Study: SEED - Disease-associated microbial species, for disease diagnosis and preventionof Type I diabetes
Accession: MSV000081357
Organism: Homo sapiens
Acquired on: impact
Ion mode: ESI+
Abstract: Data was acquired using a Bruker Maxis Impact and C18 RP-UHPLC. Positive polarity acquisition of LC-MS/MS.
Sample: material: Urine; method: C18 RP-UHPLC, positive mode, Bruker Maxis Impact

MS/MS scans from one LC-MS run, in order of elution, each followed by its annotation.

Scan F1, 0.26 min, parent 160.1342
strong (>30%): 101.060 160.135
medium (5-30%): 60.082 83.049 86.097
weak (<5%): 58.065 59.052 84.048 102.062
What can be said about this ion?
Composition C8H18NO2+; not identified further.
Peaks: 60.082 = C3H10N+ (loss of C5H8O2); 83.049 = C5H7O+ (loss of C3H11NO); 86.097 = C5H12N+ (loss of C3H6O2); 101.060 = C5H9O2+ (loss of C3H9N); 160.135 = C8H18NO2+ (precursor)

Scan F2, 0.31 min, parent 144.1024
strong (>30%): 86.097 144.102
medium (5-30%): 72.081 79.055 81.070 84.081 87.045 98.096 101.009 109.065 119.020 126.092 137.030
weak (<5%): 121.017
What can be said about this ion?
Composition C7H14NO2+; not identified further.
Peaks: 72.081 = C4H10N+ (loss of C3H4O2); 79.055 = C6H7+ (loss of CH7NO2); 81.070 = C6H9+ (loss of CH5NO2); 84.081 = C5H10N+ (loss of C2H4O2); 86.097 = C5H12N+ (loss of C2H2O2); 87.045 = C4H7O2+ (loss of C3H7N); 98.096 = C6H12N+ (loss of CH2O2); 109.065 = C7H9O+ (loss of H2O + NH3); 126.092 = C7H12NO+ (loss of H2O); 144.102 = C7H14NO2+ (precursor)

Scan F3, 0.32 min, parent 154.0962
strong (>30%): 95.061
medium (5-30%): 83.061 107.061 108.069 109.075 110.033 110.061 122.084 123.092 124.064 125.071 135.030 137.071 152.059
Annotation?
Composition C7H12N3O+; not identified further.
Peaks: 83.061 = C4H7N2+ (loss of C3H5NO); 95.061 = C5H7N2+ (loss of C2H5NO); 107.061 = C6H7N2+ (loss of CH5NO); 109.075 = C6H9N2+ (loss of CH3NO); 110.033 = C4H4N3O+ (loss of C3H8); 110.061 = C6H8NO+ (loss of CH4N2); 125.071 = C6H9N2O+ (loss of CH3N); 137.071 = C7H9N2O+ (loss of NH3)
